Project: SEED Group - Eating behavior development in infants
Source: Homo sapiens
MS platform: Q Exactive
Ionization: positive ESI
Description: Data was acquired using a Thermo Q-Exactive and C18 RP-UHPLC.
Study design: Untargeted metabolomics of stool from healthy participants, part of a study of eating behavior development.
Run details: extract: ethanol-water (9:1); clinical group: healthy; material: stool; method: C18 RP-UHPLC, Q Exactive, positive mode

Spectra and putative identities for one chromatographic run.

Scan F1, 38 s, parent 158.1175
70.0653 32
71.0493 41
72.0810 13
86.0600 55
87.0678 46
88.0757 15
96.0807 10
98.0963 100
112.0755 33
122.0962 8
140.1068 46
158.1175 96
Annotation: Composition C8H16NO2+; not identified further. Estimated probability 0.99.
Fragment ions: 70.0653 C4H8N+ loss of C4H8O2 | 71.0493 C4H7O+ loss of C4H9NO | 72.0810 C4H10N+ loss of C4H6O2 | 86.0600 C4H8NO+ loss of C4H8O | 88.0757 C4H10NO+ loss of C4H6O | 96.0807 C6H10N+ loss of C2H6O2 | 98.0963 C6H12N+ loss of C2H4O2 | 112.0755 C6H10NO+ loss of C2H6O | 122.0962 C8H12N+ loss of 2 H2O | 140.1068 C8H14NO+ loss of H2O | 158.1175 C8H16NO2+ precursor

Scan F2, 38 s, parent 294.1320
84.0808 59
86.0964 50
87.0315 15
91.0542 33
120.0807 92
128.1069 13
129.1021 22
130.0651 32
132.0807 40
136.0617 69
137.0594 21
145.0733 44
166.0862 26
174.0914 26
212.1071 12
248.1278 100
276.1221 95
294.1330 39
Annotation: Composition C15H20NO5+; not identified further. Estimated probability 0.99.
Fragment ions: 84.0808 C5H10N+ | 86.0964 C5H12N+ | 91.0542 C7H7+ | 120.0807 C8H10N+ | 128.1069 C7H14NO+ | 130.0651 C9H8N+ | 132.0807 C9H10N+ | 137.0594 C8H9O2+ | 166.0862 C9H12NO2+ | 174.0914 C11H12NO+ | 212.1071 C14H14NO+ loss of CH6O4 | 248.1278 C14H18NO3+ loss of CH2O2 | 276.1221 C15H18NO4+ loss of H2O | 294.1330 C15H20NO5+ precursor

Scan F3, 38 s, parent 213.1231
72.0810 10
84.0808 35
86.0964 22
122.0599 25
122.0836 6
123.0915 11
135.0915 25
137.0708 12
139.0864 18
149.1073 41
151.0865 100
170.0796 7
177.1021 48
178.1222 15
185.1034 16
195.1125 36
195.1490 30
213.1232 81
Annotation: Likely formula C10H16N2O3 ([M+H]+, ion C10H17N2O3+). Estimated probability 0.98.
Fragment ions: 72.0810 C4H10N+ | 84.0808 C5H10N+ | 86.0964 C5H12N+ | 122.0599 C7H8NO+ loss of C3H9NO2 | 123.0915 C7H11N2+ loss of C3H6O3 | 135.0915 C8H11N2+ loss of C2H6O3 | 137.0708 C7H9N2O+ loss of C3H8O2 | 139.0864 C7H11N2O+ loss of C3H6O2 | 149.1073 C9H13N2+ loss of CH2O2 + H2O | 151.0865 C8H11N2O+ loss of C2H6O2 | 177.1021 C10H13N2O+ loss of 2 H2O | 195.1125 C10H15N2O2+ loss of H2O | 213.1232 C10H17N2O3+ precursor

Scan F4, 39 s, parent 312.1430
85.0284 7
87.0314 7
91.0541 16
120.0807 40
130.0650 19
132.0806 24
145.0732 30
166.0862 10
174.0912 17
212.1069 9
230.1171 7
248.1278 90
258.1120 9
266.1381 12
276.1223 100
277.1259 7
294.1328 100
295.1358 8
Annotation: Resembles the [M+H]+ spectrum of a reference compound (O=CC(NC(Cc1ccccc1)C(=O)O)C(O)C(O)C(O)CO, m/z 328.1391); the precursor differs by -O. Formula C15H21NO6, [M+H]+. Treat the relationship as a lead only.
Fragment ions: 85.0284 C4H5O2+ | 91.0541 C7H7+ | 120.0807 C8H10N+ | 130.0650 C9H8N+ | 132.0806 C9H10N+ | 166.0862 C9H12NO2+ | 174.0912 C11H12NO+ | 212.1069 C14H14NO+ | 230.1171 C14H16NO2+ loss of CH6O4 | 248.1278 C14H18NO3+ loss of CH2O2 + H2O | 258.1120 C15H16NO3+ loss of 3 H2O | 266.1381 C14H20NO4+ loss of CH2O2 | 276.1223 C15H18NO4+ loss of 2 H2O | 294.1328 C15H20NO5+ loss of H2O

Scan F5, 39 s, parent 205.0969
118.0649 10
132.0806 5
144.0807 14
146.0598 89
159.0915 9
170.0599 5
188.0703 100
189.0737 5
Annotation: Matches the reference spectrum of Tryptophan. Formula C11H12N2O2, ion [M+H]+, structure O=C(O)C(N)Cc1c[nH]c2ccccc12. Ambiguous: O=C(O)CNCc1c[nH]c2ccccc12 fits too.
Fragment ions: 118.0649 C8H8N+ loss of C3H5NO2 | 132.0806 C9H10N+ loss of C2H3NO2 | 144.0807 C10H10N+ loss of CH3NO2 | 146.0598 C9H8NO+ loss of C2H5NO | 159.0915 C10H11N2+ loss of CH2O2 | 170.0599 C11H8NO+ loss of H2O + NH3 | 188.0703 C11H10NO2+ loss of NH3

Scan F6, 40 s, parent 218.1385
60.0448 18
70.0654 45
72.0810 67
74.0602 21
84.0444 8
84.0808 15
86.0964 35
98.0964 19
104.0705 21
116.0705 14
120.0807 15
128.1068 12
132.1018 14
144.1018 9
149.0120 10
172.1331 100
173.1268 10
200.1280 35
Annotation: Composition C10H20NO4+; not identified further. Estimated probability 1.00.
Fragment ions: 60.0448 C2H6NO+ | 70.0654 C4H8N+ | 72.0810 C4H10N+ | 74.0602 C3H8NO+ | 84.0444 C4H6NO+ | 84.0808 C5H10N+ | 86.0964 C5H12N+ | 98.0964 C6H12N+ | 104.0705 C4H10NO2+ | 116.0705 C5H10NO2+ | 120.0807 C8H10N+ loss of C2H10O4 | 128.1068 C7H14NO+ loss of C3H6O3 | 132.1018 C6H14NO2+ loss of C4H6O2 | 144.1018 C7H14NO2+ loss of C3H6O2 | 172.1331 C9H18NO2+ loss of CH2O2 | 200.1280 C10H18NO3+ loss of H2O

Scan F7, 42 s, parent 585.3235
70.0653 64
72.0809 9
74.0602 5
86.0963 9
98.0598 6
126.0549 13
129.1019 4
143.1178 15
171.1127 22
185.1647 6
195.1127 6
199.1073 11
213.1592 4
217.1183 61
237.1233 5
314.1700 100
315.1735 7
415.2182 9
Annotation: Likely formula C26H44N6O9 ([M+H]+, ion C26H45N6O9+). Estimated probability 0.98.
Fragment ions: 70.0653 C4H8N+ | 72.0809 C4H10N+ | 74.0602 C3H8NO+ | 86.0963 C5H12N+ | 98.0598 C5H8NO+ | 126.0549 C6H8NO2+ | 129.1019 C6H13N2O+ | 143.1178 C7H15N2O+ | 171.1127 C8H15N2O2+ | 185.1647 C10H21N2O+ | 195.1127 C10H15N2O2+ | 199.1073 C9H15N2O3+ | 213.1592 C11H21N2O2+ | 217.1183 C9H17N2O4+ | 237.1233 C12H17N2O3+ | 314.1700 C14H24N3O5+ | 415.2182 C18H31N4O7+

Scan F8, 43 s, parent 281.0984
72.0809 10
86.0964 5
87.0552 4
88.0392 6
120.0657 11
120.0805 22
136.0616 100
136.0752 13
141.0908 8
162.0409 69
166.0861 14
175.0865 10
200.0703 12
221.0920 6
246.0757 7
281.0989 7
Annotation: Likely formula C10H12N6O4 ([M+H]+, ion C10H13N6O4+). Estimated probability 0.97.
Chance of each structure for C10H12N6O4 [M+H]+: 3-hydroxy-2-(7H-purin-6-ylcarbamoylamino)butanoic acid, CC(O)C(NC(=O)Nc1ncnc2nc[nH]c12)C(=O)O (47%) | something else (53%)
Fragment ions: 72.0809 C4H10N+ | 87.0552 C3H7N2O+ | 88.0392 C3H6NO2+ | 120.0657 C4H10NO3+ | 136.0616 C5H6N5+ | 162.0409 C6H4N5O+ | 281.0989 C10H13N6O4+ precursor

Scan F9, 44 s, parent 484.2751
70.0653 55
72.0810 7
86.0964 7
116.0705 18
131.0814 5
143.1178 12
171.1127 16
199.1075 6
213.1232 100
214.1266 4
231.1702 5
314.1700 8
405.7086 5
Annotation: Likely formula C22H37N5O7 ([M+H]+, ion C22H38N5O7+). Likely class: Polypeptides. Estimated probability 0.98.
Chance of each structure for C22H37N5O7 [M+H]+: CC(N)C(=O)NC(C(=O)NC(C(=O)N1CCCC1C(=O)N1CCCC1C(=O)O)C(C)O)C(C)C (in silico) (16%) | something else (84%)
Fragment ions: 70.0653 C4H8N+ | 72.0810 C4H10N+ | 86.0964 C5H12N+ | 116.0705 C5H10NO2+ | 131.0814 C5H11N2O2+ | 143.1178 C7H15N2O+ | 171.1127 C8H15N2O2+ | 199.1075 C9H15N2O3+ | 213.1232 C10H17N2O3+ | 231.1702 C11H23N2O3+ | 314.1700 C14H24N3O5+

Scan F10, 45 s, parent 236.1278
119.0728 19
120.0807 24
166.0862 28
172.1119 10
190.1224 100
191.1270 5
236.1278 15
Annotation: Likely formula C13H17NO3 ([M+H]+, ion C13H18NO3+). Likely class: Carboxylic acids and derivatives. Estimated probability 0.98.
Chance of each structure for C13H17NO3 [M+H]+: CC(=O)C(C)NC(Cc1ccccc1)C(=O)O (in silico) (19%) | something else (81%)
Fragment ions: 119.0728 C8H9N+• | 120.0807 C8H10N+ | 166.0862 C9H12NO2+ loss of C4H6O | 172.1119 C12H14N+ loss of CH2O2 + H2O | 190.1224 C12H16NO+ loss of CH2O2 | 236.1278 C13H18NO3+ precursor

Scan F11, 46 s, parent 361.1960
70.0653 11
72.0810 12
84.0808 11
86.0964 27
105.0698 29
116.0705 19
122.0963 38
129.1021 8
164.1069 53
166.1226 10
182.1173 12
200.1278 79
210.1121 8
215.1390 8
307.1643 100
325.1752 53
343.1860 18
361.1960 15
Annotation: Best ion formula, uncertain: C16H29N2O7+. Estimated probability 0.56.
Fragment ions: 70.0653 C4H8N+ | 72.0810 C4H10N+ | 84.0808 C5H10N+ | 86.0964 C5H12N+ | 105.0698 C8H9+ | 116.0705 C5H10NO2+ | 122.0963 C8H12N+ | 129.1021 C6H13N2O+ | 164.1069 C10H14NO+ | 166.1226 C10H16NO+ | 182.1173 C10H16NO2+ | 200.1278 C10H18NO3+ | 210.1121 C11H16NO3+ | 215.1390 C10H19N2O3+ | 307.1643 C16H23N2O4+ loss of 3 H2O | 325.1752 C16H25N2O5+ loss of 2 H2O | 343.1860 C16H27N2O6+ loss of H2O | 361.1960 C16H29N2O7+ precursor

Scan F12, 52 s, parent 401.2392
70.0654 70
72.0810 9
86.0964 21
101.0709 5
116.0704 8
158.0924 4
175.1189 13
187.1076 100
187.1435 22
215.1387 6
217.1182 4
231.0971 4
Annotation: Likely formula C18H32N4O6 ([M+H]+, ion C18H33N4O6+). Estimated probability 0.96.
Chance of each structure for C18H32N4O6 [M+H]+: CCC(C)C(NC(=O)C(N)C(C)O)C(=O)N1CCCC1C(=O)NC(C)C(=O)O (in silico) (8%) | CC(C)CC(NC(=O)C(N)C(C)O)C(=O)N1CCCC1C(=O)NC(C)C(=O)O (in silico) (6%) | something else (86%)
Fragment ions: 70.0654 C4H8N+ | 72.0810 C4H10N+ | 86.0964 C5H12N+ | 101.0709 C4H9N2O+ | 116.0704 C5H10NO2+ | 158.0924 C6H12N3O2+ | 175.1189 C6H15N4O2+ | 187.1076 C8H15N2O3+ | 187.1435 C9H19N2O2+ | 215.1387 C10H19N2O3+ | 217.1182 C9H17N2O4+ | 231.0971 C9H15N2O5+

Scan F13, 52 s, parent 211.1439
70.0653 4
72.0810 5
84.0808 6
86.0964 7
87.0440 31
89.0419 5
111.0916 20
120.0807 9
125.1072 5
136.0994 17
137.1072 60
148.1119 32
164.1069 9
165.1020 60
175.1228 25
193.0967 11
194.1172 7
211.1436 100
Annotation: Composition C11H19N2O2+; not identified further. Estimated probability 0.98.
Fragment ions: 70.0653 C4H8N+ | 72.0810 C4H10N+ | 84.0808 C5H10N+ | 86.0964 C5H12N+ | 87.0440 C4H7O2+ | 111.0916 C6H11N2+ | 120.0807 C8H10N+ loss of C3H9NO2 | 125.1072 C7H13N2+ loss of C4H6O2 | 136.0994 C8H12N2+• | 137.1072 C8H13N2+ loss of C3H6O2 | 148.1119 C10H14N+ loss of CH5NO2 | 164.1069 C10H14NO+ loss of CH5NO | 165.1020 C9H13N2O+ loss of C2H6O | 175.1228 C11H15N2+ loss of 2 H2O | 194.1172 C11H16NO2+ loss of NH3 | 211.1436 C11H19N2O2+ precursor

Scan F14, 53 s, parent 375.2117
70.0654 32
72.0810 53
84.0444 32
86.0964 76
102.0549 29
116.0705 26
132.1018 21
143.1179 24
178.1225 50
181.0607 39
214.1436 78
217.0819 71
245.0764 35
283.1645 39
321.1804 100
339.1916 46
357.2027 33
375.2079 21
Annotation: Best ion formula, uncertain: C17H31N2O7+. Estimated probability 0.52.
Fragment ions: 70.0654 C4H8N+ | 72.0810 C4H10N+ | 84.0444 C4H6NO+ | 86.0964 C5H12N+ | 102.0549 C4H8NO2+ | 116.0705 C5H10NO2+ | 132.1018 C6H14NO2+ | 143.1179 C7H15N2O+ | 178.1225 C11H16NO+ | 181.0607 C8H9N2O3+ | 214.1436 C11H20NO3+ | 217.0819 C8H13N2O5+ | 245.0764 C9H13N2O6+ | 283.1645 C14H23N2O4+ loss of C3H8O3 | 321.1804 C17H25N2O4+ loss of 3 H2O | 339.1916 C17H27N2O5+ loss of 2 H2O | 357.2027 C17H29N2O6+ loss of H2O | 375.2079 C17H31N2O7+ precursor

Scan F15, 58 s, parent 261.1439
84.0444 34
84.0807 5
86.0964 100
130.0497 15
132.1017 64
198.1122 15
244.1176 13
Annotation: gamma-Glutamylleucine, C11H20N2O5, [M+H]+, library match (level 2). SMILES CC(C)CC(NC(=O)CCC(N)C(=O)O)C(=O)O A positional isomer or stereoisomer could give the same spectrum.
Fragment ions: 84.0444 C4H6NO+ | 86.0964 C5H12N+ | 130.0497 C5H8NO3+ | 132.1017 C6H14NO2+ | 198.1122 C10H16NO3+ loss of CH5NO2 | 244.1176 C11H18NO5+ loss of NH3

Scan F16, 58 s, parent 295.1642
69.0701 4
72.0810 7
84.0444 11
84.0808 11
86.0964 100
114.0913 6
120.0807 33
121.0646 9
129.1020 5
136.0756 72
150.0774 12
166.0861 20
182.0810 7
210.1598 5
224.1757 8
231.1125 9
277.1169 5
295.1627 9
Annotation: Level 3: C15H22N2O4 | [M+H]+ | H-Tyr-Leu-OH or isomer | CC(C)CC(NC(=O)C(N)Cc1ccc(O)cc1)C(=O)O.
Fragment ions: 72.0810 C4H10N+ | 84.0444 C4H6NO+ | 84.0808 C5H10N+ | 86.0964 C5H12N+ | 120.0807 C8H10N+ | 121.0646 C8H9O+ | 129.1020 C6H13N2O+ | 136.0756 C8H10NO+ | 166.0861 C9H12NO2+ | 295.1627 C15H23N2O4+ precursor

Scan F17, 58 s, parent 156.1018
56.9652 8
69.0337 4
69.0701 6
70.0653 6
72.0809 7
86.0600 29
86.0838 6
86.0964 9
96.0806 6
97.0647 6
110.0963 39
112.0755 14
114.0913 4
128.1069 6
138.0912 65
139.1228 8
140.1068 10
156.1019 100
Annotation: Likely formula C8H13NO2 ([M+H]+, ion C8H14NO2+). Estimated probability 0.76.
Fragment ions: 69.0337 C4H5O+ loss of C4H9NO | 69.0701 C5H9+ loss of C3H5NO2 | 70.0653 C4H8N+ loss of C4H6O2 | 72.0809 C4H10N+ loss of C4H4O2 | 86.0600 C4H8NO+ loss of C4H6O | 86.0964 C5H12N+ loss of C3H2O2 | 96.0806 C6H10N+ loss of C2H4O2 | 97.0647 C6H9O+ loss of C2H5NO | 110.0963 C7H12N+ loss of CH2O2 | 112.0755 C6H10NO+ loss of C2H4O | 114.0913 C6H12NO+ loss of C2H2O | 128.1069 C7H14NO+ loss of CO | 138.0912 C8H12NO+ loss of H2O | 156.1019 C8H14NO2+ precursor

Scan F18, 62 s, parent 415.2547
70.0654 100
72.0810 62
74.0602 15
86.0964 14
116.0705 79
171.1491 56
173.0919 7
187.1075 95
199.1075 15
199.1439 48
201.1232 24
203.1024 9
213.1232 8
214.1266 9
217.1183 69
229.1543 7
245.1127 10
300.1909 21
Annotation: Likely formula C19H34N4O6 ([M+H]+, ion C19H35N4O6+). Estimated probability 0.99.
Fragment ions: 70.0654 C4H8N+ | 72.0810 C4H10N+ | 74.0602 C3H8NO+ | 86.0964 C5H12N+ | 116.0705 C5H10NO2+ | 171.1491 C9H19N2O+ | 173.0919 C7H13N2O3+ | 187.1075 C8H15N2O3+ | 199.1075 C9H15N2O3+ | 199.1439 C10H19N2O2+ | 201.1232 C9H17N2O3+ | 203.1024 C8H15N2O4+ | 213.1232 C10H17N2O3+ | 217.1183 C9H17N2O4+ | 229.1543 C11H21N2O3+ | 245.1127 C10H17N2O5+ | 300.1909 C14H26N3O4+

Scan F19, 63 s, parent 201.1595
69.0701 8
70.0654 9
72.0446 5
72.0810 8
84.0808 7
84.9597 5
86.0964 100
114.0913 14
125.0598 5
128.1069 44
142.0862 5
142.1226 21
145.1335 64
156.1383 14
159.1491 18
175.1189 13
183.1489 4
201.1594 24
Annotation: C10H20N2O2, [M+H]+: CCC(=O)NCCCCCNC(C)=O or an isomer (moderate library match).
Fragment ions: 69.0701 C5H9+ | 70.0654 C4H8N+ | 72.0446 C3H6NO+ | 72.0810 C4H10N+ | 84.0808 C5H10N+ | 86.0964 C5H12N+ | 114.0913 C6H12NO+ loss of C4H9NO | 128.1069 C7H14NO+ loss of C3H7NO | 142.1226 C8H16NO+ loss of C2H5NO | 145.1335 C7H17N2O+ loss of C3H4O | 159.1491 C8H19N2O+ loss of C2H2O | 183.1489 C10H19N2O+ loss of H2O | 201.1594 C10H21N2O2+ precursor

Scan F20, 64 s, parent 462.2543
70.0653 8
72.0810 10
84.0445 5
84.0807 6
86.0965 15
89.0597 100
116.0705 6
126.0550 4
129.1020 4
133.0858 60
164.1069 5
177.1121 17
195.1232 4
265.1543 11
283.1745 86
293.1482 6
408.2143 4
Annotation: Likely formula C18H36O12 ([M+NH4]+, ion C18H40NO12+). Estimated probability 0.95.
Chance of each structure for C18H36O12 [M+NH4]+: OCCOCCOCCOCCOCCOCCOC1OC(CO)C(O)C(O)C1O (in silico) (20%) | something else (80%)
Fragment ions: 89.0597 C4H9O2+ | 133.0858 C6H13O3+ | 164.1069 C10H14NO+ | 177.1121 C8H17O4+ | 195.1232 C8H19O5+ | 283.1745 C12H27O7+

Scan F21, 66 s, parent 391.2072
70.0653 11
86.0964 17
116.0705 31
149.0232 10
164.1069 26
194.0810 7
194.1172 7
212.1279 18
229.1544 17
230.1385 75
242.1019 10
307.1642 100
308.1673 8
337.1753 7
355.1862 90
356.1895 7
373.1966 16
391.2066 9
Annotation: Likely formula C17H30N2O8 ([M+H]+, ion C17H31N2O8+). Likely class: Carboxylic acids and derivatives. Estimated probability 0.98.
Chance of each structure for C17H30N2O8 [M+H]+: CC(C)CC(NCC(=O)C(O)C(O)C(O)CO)C(=O)N1CCCC1C(=O)O (in silico) (15%) | something else (85%)
Fragment ions: 70.0653 C4H8N+ | 86.0964 C5H12N+ | 116.0705 C5H10NO2+ | 149.0232 C8H5O3+ | 164.1069 C10H14NO+ | 194.0810 C10H12NO3+ | 194.1172 C11H16NO2+ | 212.1279 C11H18NO3+ | 229.1544 C11H21N2O3+ | 230.1385 C11H20NO4+ | 242.1019 C11H16NO5+ | 307.1642 C16H23N2O4+ loss of CH8O4 | 337.1753 C17H25N2O5+ loss of 3 H2O | 355.1862 C17H27N2O6+ loss of 2 H2O | 373.1966 C17H29N2O7+ loss of H2O | 391.2066 C17H31N2O8+ precursor

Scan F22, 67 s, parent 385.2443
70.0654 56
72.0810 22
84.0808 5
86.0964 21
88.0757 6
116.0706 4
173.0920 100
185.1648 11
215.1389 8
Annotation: Likely formula C18H32N4O5 ([M+H]+, ion C18H33N4O5+). Estimated probability 0.91.
Chance of each structure for C18H32N4O5 [M+H]+: CC(C)CC(NC(=O)C(N)C(C)C)C(=O)N1CCCC1C(=O)NCC(=O)O (11%) | CCC(C)C(NC(=O)C(N)C(C)C)C(=O)N1CCCC1C(=O)NCC(=O)O (in silico) (4%) | something else (85%)
Fragment ions: 70.0654 C4H8N+ | 72.0810 C4H10N+ | 84.0808 C5H10N+ | 86.0964 C5H12N+ | 88.0757 C4H10NO+ | 116.0706 C5H10NO2+ | 173.0920 C7H13N2O3+ | 185.1648 C10H21N2O+ | 215.1389 C10H19N2O3+

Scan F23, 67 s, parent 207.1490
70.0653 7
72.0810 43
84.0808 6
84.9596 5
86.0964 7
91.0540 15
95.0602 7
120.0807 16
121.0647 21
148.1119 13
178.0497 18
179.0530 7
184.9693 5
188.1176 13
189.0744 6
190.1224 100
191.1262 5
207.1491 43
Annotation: Composition C12H19N2O+; not identified further. Estimated probability 0.99.
Fragment ions: 70.0653 C4H8N+ | 72.0810 C4H10N+ | 84.0808 C5H10N+ | 86.0964 C5H12N+ | 91.0540 C7H7+ | 95.0602 C5H7N2+ | 120.0807 C8H10N+ loss of C4H9NO | 121.0647 C8H9O+ loss of C4H10N2 | 148.1119 C10H14N+ loss of C2H5NO | 190.1224 C12H16NO+ loss of NH3 | 207.1491 C12H19N2O+ precursor

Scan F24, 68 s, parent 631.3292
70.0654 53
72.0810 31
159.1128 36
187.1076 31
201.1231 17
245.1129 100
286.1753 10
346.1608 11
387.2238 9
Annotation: Likely formula C27H46N6O11 ([M+H]+, ion C27H47N6O11+). Estimated probability 0.99.
Fragment ions: 70.0654 C4H8N+ | 72.0810 C4H10N+ | 159.1128 C7H15N2O2+ | 187.1076 C8H15N2O3+ | 201.1231 C9H17N2O3+ | 245.1129 C10H17N2O5+ | 286.1753 C13H24N3O4+ | 346.1608 C14H24N3O7+

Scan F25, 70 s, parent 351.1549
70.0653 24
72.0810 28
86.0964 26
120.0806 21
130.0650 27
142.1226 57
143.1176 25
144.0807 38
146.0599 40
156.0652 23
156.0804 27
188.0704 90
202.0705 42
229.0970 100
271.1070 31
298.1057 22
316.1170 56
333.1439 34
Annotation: Likely formula C17H22N2O6 ([M+H]+, ion C17H23N2O6+). Estimated probability 0.98.
Fragment ions: 70.0653 C4H8N+ | 72.0810 C4H10N+ | 86.0964 C5H12N+ | 120.0806 C8H10N+ | 130.0650 C9H8N+ | 142.1226 C8H16NO+ | 143.1176 C7H15N2O+ | 144.0807 C10H10N+ | 146.0599 C9H8NO+ | 156.0652 C7H10NO3+ | 156.0804 C11H10N+ | 188.0704 C11H10NO2+ | 202.0705 C8H12NO5+ | 229.0970 C13H13N2O2+ | 271.1070 C15H15N2O3+ loss of C2H8O3 | 316.1170 C17H18NO5+ loss of H2O + NH3 | 333.1439 C17H21N2O5+ loss of H2O

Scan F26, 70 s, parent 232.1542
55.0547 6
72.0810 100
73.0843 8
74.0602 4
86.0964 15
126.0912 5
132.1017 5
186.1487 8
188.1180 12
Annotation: Composition C11H22NO4+; not identified further. Estimated probability 1.00.
Fragment ions: 55.0547 C4H7+ | 72.0810 C4H10N+ | 74.0602 C3H8NO+ | 86.0964 C5H12N+ | 126.0912 C7H12NO+ | 132.1017 C6H14NO2+ | 186.1487 C10H20NO2+ loss of CH2O2

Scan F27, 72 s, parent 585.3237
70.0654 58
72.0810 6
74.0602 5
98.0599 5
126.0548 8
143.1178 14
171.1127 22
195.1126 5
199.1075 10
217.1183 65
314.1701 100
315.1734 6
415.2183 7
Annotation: Likely formula C26H44N6O9 ([M+H]+, ion C26H45N6O9+). Likely class: Polypeptides. Estimated probability 0.99.
Fragment ions: 70.0654 C4H8N+ | 72.0810 C4H10N+ | 74.0602 C3H8NO+ | 98.0599 C5H8NO+ | 126.0548 C6H8NO2+ | 143.1178 C7H15N2O+ | 171.1127 C8H15N2O2+ | 195.1126 C10H15N2O2+ | 199.1075 C9H15N2O3+ | 217.1183 C9H17N2O4+ | 314.1701 C14H24N3O5+ | 415.2183 C18H31N4O7+

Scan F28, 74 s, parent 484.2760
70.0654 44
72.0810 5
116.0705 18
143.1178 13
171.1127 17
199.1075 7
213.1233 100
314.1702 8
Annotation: Likely formula C22H37N5O7 ([M+H]+, ion C22H38N5O7+). Estimated probability 1.00.
Chance of each structure for C22H37N5O7 [M+H]+: CC(N)C(=O)NC(C(=O)NC(C(=O)N1CCCC1C(=O)N1CCCC1C(=O)O)C(C)O)C(C)C (in silico) (16%) | something else (84%)
Fragment ions: 70.0654 C4H8N+ | 72.0810 C4H10N+ | 116.0705 C5H10NO2+ | 143.1178 C7H15N2O+ | 171.1127 C8H15N2O2+ | 199.1075 C9H15N2O3+ | 213.1233 C10H17N2O3+ | 314.1702 C14H24N3O5+

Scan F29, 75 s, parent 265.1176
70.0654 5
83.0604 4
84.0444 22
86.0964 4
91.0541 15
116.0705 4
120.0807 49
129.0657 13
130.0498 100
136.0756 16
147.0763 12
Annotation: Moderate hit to Phenylacetylglutamine, NC(=O)CCC(NC(=O)Cc1ccccc1)C(=O)O; C13H16N2O4 as [M+H]+. The formula is firmer than the structure.
Fragment ions: 83.0604 C4H7N2+ | 84.0444 C4H6NO+ | 91.0541 C7H7+ | 129.0657 C5H9N2O2+ | 130.0498 C5H8NO3+ | 136.0756 C8H10NO+ | 147.0763 C5H11N2O3+
